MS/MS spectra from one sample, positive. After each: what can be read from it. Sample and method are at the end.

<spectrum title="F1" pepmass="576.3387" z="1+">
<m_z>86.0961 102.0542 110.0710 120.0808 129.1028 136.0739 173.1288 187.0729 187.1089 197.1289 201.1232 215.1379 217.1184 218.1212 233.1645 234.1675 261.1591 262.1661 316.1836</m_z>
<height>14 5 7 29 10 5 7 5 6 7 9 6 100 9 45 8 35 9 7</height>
<label>"C5H12N+" "C4H8NO2+" "C5H8N3+" "C8H10N+" "C6H13N2O+" "" "C8H17N2O2+" "" "" "C10H17N2O2+" "C9H17N2O3+" "C10H19N2O3+" "C9H17N2O4+" "" "C14H21N2O+" "" "C15H21N2O2+" "C13H20N5O+" "C9H26N5O7+"</label>
</spectrum>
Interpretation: Likely formula C29H45N5O7 ([M+H]+, ion C29H46N5O7+). (p = 0.94). tR 4.1 min.
Possible structures for C29H45N5O7 [M+H]+ (probability): CCC(C)C(NC(=O)C(N)Cc1ccccc1)C(=O)NC(C(=O)N1CCCC1C(=O)NC(C(=O)O)C(C)O)C(C)C (in silico) (0.09); CC(C)CC(NC(=O)C(N)Cc1ccccc1)C(=O)NC(C(=O)N1CCCC1C(=O)NC(C(=O)O)C(C)O)C(C)C (in silico) (0.03); none of these (0.88)

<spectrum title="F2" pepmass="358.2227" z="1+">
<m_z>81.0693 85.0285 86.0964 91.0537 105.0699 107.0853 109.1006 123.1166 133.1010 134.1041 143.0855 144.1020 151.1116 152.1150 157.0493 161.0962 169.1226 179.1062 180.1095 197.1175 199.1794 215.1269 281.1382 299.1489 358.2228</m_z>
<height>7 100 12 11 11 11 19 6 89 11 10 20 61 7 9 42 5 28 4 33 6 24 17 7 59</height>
<label>"C6H9+" "C4H5O2+" "C5H12N+" "C7H7+" "C8H9+" "C8H11+" "C8H13+" "C9H15+" "C10H13+" "" "C11H11+" "C7H14NO2+" "C10H15O+" "" "C7H9O4+" "C11H13O+" "C10H17O2+" "C11H15O2+" "" "C11H17O3+" "" "C11H19O4+" "C15H21O5+ (C3H11NO lost)" "C15H23O6+ (C3H9N lost)" "C18H32NO6+ precursor"</label>
</spectrum>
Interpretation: CAR 11:2;O2, C18H31NO6, [M+H]+; acylcarnitine by its class-specific fragments. tR 4.1 min.

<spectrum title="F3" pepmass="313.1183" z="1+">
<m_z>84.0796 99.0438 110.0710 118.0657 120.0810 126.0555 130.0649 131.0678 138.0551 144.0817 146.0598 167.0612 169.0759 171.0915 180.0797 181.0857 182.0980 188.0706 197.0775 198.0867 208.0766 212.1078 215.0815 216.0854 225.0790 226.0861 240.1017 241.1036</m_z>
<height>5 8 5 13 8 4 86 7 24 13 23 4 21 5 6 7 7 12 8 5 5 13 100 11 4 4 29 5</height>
<label>"" "C5H7O2+" "" "C8H8N+" "C8H10N+" "C6H8NO2+" "C9H8N+" "" "C7H8NO2+" "" "C9H8NO+" "" "C11H9N2+" "C11H11N2+" "C13H10N+" "C10H13O3+" "" "C11H10NO2+" "" "" "" "" "C12H11N2O2+ (C5H6O2 lost)" "" "" "C14H12NO2+ (C3H5NO2 lost)" "C15H14NO2+ (C2H3NO2 lost)" ""</label>
</spectrum>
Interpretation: Likely formula C17H16N2O4 ([M+H]+, ion C17H17N2O4+). (p = 0.94). tR 4.2 min.

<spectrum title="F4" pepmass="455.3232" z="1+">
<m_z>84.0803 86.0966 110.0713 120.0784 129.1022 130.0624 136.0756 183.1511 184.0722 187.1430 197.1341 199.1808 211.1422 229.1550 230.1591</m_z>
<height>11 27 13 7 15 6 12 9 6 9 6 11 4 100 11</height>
<label>"C5H10N+" "C5H12N+" "C5H8N3+" "" "C6H13N2O+" "" "C8H10NO+" "" "C7H10N3O3+" "C9H19N2O2+" "" "C11H23N2O+" "" "C11H21N2O3+" ""</label>
</spectrum>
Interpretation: Composition C23H43N4O5+; not identified further. (p = 1.00). tR 4.2 min.

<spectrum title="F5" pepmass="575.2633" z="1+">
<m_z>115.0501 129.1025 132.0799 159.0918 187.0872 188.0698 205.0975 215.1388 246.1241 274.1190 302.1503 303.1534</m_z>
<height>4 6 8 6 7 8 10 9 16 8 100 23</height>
<label>"C4H7N2O2+" "C6H13N2O+" "C9H10N+" "C10H11N2+" "C11H11N2O+" "C11H10NO2+" "C11H13N2O2+" "C10H19N2O3+" "C13H16N3O2+" "C14H16N3O3+" "C16H20N3O3+" ""</label>
</spectrum>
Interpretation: Composition C30H35N6O6+; not identified further. Class: Polypeptides. (p = 0.98). tR 4.4 min.

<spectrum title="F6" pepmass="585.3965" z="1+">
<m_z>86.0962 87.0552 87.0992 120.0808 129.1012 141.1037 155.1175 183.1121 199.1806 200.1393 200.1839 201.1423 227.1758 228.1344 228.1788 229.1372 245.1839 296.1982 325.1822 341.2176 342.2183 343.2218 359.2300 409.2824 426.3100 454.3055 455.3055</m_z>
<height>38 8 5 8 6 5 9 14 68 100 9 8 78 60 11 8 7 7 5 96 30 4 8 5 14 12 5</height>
<label>"C5H12N+" "C3H7N2O+" "" "C8H10N+" "C6H13N2O+" "" "C8H15N2O+" "C9H15N2O2+" "C11H23N2O+" "C9H18N3O2+" "" "" "C12H23N2O2+" "C10H18N3O3+" "" "" "" "" "C10H25N6O6+" "C16H29N4O4+" "" "" "" "" "C26H40N3O2+" "C27H40N3O3+" ""</label>
</spectrum>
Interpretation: Likely formula C28H52N6O7 ([M+H]+, ion C28H53N6O7+). (p = 0.97). tR 4.4 min.

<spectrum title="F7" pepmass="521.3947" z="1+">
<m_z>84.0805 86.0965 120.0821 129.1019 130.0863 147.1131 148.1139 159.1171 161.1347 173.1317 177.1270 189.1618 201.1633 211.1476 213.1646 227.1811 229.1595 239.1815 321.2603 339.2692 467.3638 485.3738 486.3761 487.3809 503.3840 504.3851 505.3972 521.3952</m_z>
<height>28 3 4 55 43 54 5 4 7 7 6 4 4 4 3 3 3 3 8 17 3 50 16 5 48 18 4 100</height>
<label>"C5H10N+" "C5H12N+" "" "C6H13N2O+" "C6H12NO2+" "C6H15N2O2+" "" "C12H15+" "" "C13H17+" "C12H17O+" "" "C15H21+" "C16H19+" "" "" "C16H21O+" "" "" "" "C30H47N2O2+ (3 H2O lost)" "C30H49N2O3+ (2 H2O lost)" "" "" "C30H51N2O4+ (H2O lost)" "" "" "C30H53N2O5+ precursor"</label>
</spectrum>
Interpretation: [M+H]+ of C30H52N2O5: Lys-DCA, CC(CCC(=O)NC(CCCCN)C(=O)O)C1CCC2C3CCC4CC(O)CCC4(C)C3CC(O)C12C, or an isomer much like it. (p = 0.94). tR 4.6 min.
Possible structures for C30H52N2O5 [M+H]+ (probability): Lys-DCA, CC(CCC(=O)NC(CCCCN)C(=O)O)C1CCC2C3CCC4CC(O)CCC4(C)C3CC(O)C12C (0.15); CC(CCC(=O)NCCCCC(N)C(=O)O)C1CCC2C3CCC4CC(O)CCC4(C)C3CC(O)C12C (0.03); none of these (0.82)

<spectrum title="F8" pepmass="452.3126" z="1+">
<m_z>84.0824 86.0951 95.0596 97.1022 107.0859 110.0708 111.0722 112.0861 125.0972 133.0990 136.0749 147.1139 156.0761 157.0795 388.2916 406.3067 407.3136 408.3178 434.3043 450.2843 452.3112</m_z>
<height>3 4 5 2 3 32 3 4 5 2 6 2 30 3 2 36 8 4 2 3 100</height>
<label>"" "" "C5H7N2+" "" "" "C5H8N3+" "" "C5H10N3+" "" "" "" "" "C6H10N3O2+" "" "" "C23H40N3O3+ (CH2O2 lost)" "C23H41N3O3+•" "" "" "" "C24H42N3O5+ precursor"</label>
</spectrum>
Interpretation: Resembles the [M+H]+ spectrum of FA 18:2 amide of histidine (m/z 418.3064); the precursor differs by +H2O2. Formula C24H41N3O5, [M+H]+. Treat the relationship as a lead only. tR 4.6 min.

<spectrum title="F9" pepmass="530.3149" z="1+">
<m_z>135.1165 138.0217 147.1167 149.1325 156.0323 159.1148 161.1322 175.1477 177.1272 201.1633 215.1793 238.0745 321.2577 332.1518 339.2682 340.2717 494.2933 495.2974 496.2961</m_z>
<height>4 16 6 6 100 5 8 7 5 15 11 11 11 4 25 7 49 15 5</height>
<label>"C10H15+" "C3H8NO3S+" "C11H15+" "C11H17+" "C3H10NO4S+" "" "C12H17+" "C13H19+" "C12H17O+" "C15H21+" "C16H23+" "C8H16NO5S+" "C24H33+" "C15H26NO5S+" "C24H35O+" "" "C27H44NO5S+ (2 H2O lost)" "" ""</label>
</spectrum>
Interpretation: Level 3: related to the [M+H]+ ion of a known compound, CC(CCC(=O)NC(CCS(=O)(=O)O)C(=O)O)C1CCC2C3C(O)CC4CC(O)CCC4(C)C3CCC12C, with -CO (-27.9949 Da). That gives C27H47NO7S ([M+H]+). tR 4.8 min.

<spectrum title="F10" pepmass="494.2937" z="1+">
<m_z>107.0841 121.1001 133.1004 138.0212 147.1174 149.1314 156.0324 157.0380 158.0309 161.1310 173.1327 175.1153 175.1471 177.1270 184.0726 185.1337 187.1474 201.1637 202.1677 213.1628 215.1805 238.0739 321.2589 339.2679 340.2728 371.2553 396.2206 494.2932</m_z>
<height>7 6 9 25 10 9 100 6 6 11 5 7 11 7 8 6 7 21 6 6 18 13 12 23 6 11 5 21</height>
<label>"" "C9H13+" "C10H13+" "C3H8NO3S+" "C11H15+" "C11H17+" "C3H10NO4S+" "" "" "" "C13H17+" "C9H19OS+" "C13H19+" "C12H17O+" "" "" "C14H19+" "C15H21+" "" "C16H21+" "" "C8H16NO5S+" "" "C24H35O+" "" "" "" "C27H44NO5S+ precursor"</label>
</spectrum>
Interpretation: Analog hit: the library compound | CC(CCC(=O)NC(CCS(=O)(=O)O)C(=O)O)C1CCC2C3C(O)CC4CC(O)CCC4(C)C3CCC12C | [M+H-2H2O]+ | delta -27.9949 | -CO. Ion formula C27H44NO5S+. Treat the relationship as a lead only. Co-elutes with F9, which gives this ion as a fragment: possibly formed in the source. tR 4.8 min.

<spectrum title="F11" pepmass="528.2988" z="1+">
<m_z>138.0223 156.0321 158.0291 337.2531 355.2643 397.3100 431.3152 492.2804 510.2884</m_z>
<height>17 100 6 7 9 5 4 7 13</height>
<label>"C3H8NO3S+" "C3H10NO4S+" "C2H8NO7+" "C24H33O+" "C24H35O2+" "" "C27H43O4+ (H3NO3S lost)" "" "C27H44NO6S+ (H2O lost)"</label>
</spectrum>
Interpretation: Likely formula C27H45NO7S ([M+H]+, ion C27H46NO7S+). (p = 0.93). tR 5.0 min.
Possible structures for C27H45NO7S [M+H]+ (probability): CC(CCC(=O)NC(CO)CS(=O)(=O)O)C1CCC2C3C(=O)CC4CC(O)CCC4(C)C3CCC12C (in silico) (0.20); none of these (0.80)

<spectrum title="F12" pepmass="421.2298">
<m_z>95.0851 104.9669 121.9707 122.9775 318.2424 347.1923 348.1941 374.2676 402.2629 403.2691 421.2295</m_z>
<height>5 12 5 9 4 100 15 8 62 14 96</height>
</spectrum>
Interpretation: Not annotated. tR 5.1 min.

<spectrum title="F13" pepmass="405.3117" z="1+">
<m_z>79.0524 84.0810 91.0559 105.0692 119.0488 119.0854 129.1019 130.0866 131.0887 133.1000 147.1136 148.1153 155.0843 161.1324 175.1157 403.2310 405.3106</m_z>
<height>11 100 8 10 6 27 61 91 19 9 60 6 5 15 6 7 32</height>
<label>"" "C5H10N+" "" "C8H9+" "" "C9H11+" "C6H13N2O+" "C6H12NO2+" "" "C10H13+" "C6H15N2O2+" "" "" "C12H17+" "" "" "C24H41N2O3+ precursor"</label>
</spectrum>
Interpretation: Tentative: FA 18:4 amide of lysine (C24H40N2O3, [M+H]+). tR 5.4 min.

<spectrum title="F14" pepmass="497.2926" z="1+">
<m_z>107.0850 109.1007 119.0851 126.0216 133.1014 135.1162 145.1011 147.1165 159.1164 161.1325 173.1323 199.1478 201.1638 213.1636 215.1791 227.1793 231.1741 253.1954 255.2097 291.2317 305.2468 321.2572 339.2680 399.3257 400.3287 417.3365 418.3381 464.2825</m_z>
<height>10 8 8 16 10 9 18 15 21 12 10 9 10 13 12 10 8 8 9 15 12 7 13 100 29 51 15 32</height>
<label>"C8H11+" "C8H13+" "C9H11+" "" "C10H13+" "C10H15+" "C11H13+" "C11H15+" "C12H15+" "C12H17+" "C13H17+" "C15H19+" "C15H21+" "C16H21+" "C16H23+" "C17H23+" "C16H23O+" "C19H25+" "C19H27+" "C19H31O2+" "C20H33O2+" "" "" "C27H43O2+ (H2O4S lost)" "" "C27H45O3+ (SO3 lost)" "" ""</label>
</spectrum>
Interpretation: CARP toxin, C27H48O8S, [M+H-2H2O]+, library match (level 2). SMILES CC(CCCC(CO)COS(=O)(=O)O)C1CCC2C3C(O)CC4CC(O)CCC4(C)C3CC(O)C12C. tR 5.5 min.

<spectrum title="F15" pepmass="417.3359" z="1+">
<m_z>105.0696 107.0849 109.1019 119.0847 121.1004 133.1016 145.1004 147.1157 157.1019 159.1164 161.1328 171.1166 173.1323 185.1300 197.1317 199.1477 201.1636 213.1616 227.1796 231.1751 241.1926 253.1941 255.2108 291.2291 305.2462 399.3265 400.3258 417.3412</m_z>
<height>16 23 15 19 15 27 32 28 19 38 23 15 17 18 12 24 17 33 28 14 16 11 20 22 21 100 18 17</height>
<label>"C8H9+" "C8H11+" "C8H13+" "C9H11+" "C9H13+" "C10H13+" "C11H13+" "C11H15+" "C12H13+" "C12H15+" "C12H17+" "C13H15+" "C13H17+" "" "C15H17+" "C15H19+" "C15H21+" "" "C17H23+" "C16H23O+" "" "" "C19H27+" "" "C20H33O2+" "C27H43O2+ (H2O lost)" "" ""</label>
</spectrum>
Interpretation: Composition C27H45O3+; not identified further. (p = 1.00). tR 5.5 min.

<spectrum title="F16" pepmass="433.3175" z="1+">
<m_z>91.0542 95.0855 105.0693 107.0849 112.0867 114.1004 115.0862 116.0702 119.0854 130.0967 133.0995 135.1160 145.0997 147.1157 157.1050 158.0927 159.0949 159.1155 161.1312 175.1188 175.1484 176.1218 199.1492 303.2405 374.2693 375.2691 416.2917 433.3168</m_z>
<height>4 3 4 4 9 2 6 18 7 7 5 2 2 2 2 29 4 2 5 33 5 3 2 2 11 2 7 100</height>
<label>"C7H7+" "C7H11+" "C8H9+" "C8H11+" "C5H10N3+" "" "C5H11N2O+" "C5H10NO2+" "C9H11+" "C5H12N3O+" "" "C10H15+" "" "C11H15+" "" "C6H12N3O2+" "" "" "" "C6H15N4O2+" "C13H19+" "" "" "" "C23H36NO3+ (CH5N3 lost)" "" "C24H38N3O3+ (NH3 lost)" "C24H41N4O3+ precursor"</label>
</spectrum>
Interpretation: Likely formula C24H40N4O3 ([M+H]+, ion C24H41N4O3+). (p = 0.97). tR 5.5 min.

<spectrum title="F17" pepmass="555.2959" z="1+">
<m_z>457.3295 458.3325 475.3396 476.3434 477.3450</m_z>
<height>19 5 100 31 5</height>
<label>"C27H46NaO4+ (H2O4S lost)" "" "C27H48NaO5+ (SO3 lost)" "" ""</label>
</spectrum>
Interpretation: Likely formula C27H48O8S ([M+Na]+, ion C27H48NaO8S+). (p = 1.00). tR 5.5 min.

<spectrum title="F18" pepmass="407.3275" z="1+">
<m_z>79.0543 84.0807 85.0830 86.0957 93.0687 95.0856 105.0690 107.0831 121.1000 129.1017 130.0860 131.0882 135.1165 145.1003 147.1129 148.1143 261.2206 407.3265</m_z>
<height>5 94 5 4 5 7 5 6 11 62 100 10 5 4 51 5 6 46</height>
<label>"C6H7+" "C5H10N+" "" "C5H12N+" "" "C7H11+" "C8H9+" "" "" "C6H13N2O+" "C6H12NO2+" "" "C10H15+" "C11H13+" "C6H15N2O2+" "" "C18H29O+" "C24H43N2O3+ precursor"</label>
</spectrum>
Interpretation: Likely formula C24H42N2O3 ([M+H]+, ion C24H43N2O3+). (p = 0.96). tR 5.6 min.

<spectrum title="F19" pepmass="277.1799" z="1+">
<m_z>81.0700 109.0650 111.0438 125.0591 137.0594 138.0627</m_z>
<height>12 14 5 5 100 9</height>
<label>"C6H9+" "C7H9O+" "C6H7O2+" "C7H9O2+" "C8H9O2+" ""</label>
</spectrum>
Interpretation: Composition C17H25O3+; not identified further. (p = 1.00). tR 5.6 min.

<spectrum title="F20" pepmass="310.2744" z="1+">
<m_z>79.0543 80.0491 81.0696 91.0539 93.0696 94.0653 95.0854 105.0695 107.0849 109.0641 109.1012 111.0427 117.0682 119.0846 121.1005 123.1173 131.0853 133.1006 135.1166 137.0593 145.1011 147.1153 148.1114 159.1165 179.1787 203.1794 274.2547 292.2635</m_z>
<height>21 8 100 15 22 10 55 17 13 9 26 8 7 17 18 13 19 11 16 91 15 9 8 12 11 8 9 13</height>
<label>"C6H7+" "C5H6N+" "C6H9+" "C7H7+" "C7H9+" "C6H8N+" "C7H11+" "C8H9+" "C8H11+" "C7H9O+" "C8H13+" "" "" "C9H11+" "C9H13+" "C9H15+" "C10H11+" "C10H13+" "C10H15+" "C8H9O2+" "C11H13+" "" "C10H14N+" "C12H15+" "C13H23+" "" "" "C19H34NO+ (H2O lost)"</label>
</spectrum>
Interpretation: Composition C19H36NO2+; not identified further. (p = 0.99). tR 5.6 min.

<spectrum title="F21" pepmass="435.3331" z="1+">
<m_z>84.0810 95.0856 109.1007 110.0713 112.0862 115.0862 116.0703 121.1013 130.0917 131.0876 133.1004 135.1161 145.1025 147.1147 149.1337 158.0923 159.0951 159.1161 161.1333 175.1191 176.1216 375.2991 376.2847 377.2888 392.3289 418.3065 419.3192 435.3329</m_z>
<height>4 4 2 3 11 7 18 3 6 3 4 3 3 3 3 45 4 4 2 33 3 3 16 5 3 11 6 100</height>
<label>"C5H10N+" "C7H11+" "C8H13+" "C5H8N3+" "C5H10N3+" "C5H11N2O+" "C5H10NO2+" "C9H13+" "" "" "C10H13+" "C10H15+" "" "" "" "C6H12N3O2+" "" "C12H15+" "" "C6H15N4O2+" "" "C23H39N2O2+ (CH4N2O lost)" "C23H38NO3+ (CH5N3 lost)" "" "" "C24H40N3O3+ (NH3 lost)" "" "C24H43N4O3+ precursor"</label>
</spectrum>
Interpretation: Likely formula C24H42N4O3 ([M+H]+, ion C24H43N4O3+). (p = 0.95). tR 5.6 min.

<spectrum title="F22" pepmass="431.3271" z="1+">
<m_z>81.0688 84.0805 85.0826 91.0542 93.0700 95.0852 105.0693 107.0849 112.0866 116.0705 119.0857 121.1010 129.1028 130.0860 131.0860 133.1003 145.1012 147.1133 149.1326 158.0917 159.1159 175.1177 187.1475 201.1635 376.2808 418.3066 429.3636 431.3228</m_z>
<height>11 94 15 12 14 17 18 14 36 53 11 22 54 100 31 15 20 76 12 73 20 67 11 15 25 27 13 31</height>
<label>"C6H9+" "C5H10N+" "" "C7H7+" "C7H9+" "C7H11+" "C8H9+" "C8H11+" "" "" "C9H11+" "C9H13+" "C6H13N2O+" "C6H12NO2+" "C10H11+" "C10H13+" "C11H13+" "C6H15N2O2+" "" "" "C12H15+" "" "C14H19+" "C15H21+" "" "" "" "C26H43N2O3+ precursor"</label>
</spectrum>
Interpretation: C26H42N2O3, [M+H]+: FA 20:5 amide of lysine or an isomer (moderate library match). Double-bond position and branching are not determined. tR 5.6 min.

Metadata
Organism or sample type: Kyphosus
Acquired on: maXis
This injection: method: polar C18, ESI positive, DDA, maXis HD; extract: 50% MeOH/H2O; gut section: midgut; material: gut digesta
Title: Fishgut Samples from Kona June 2019
MassIVE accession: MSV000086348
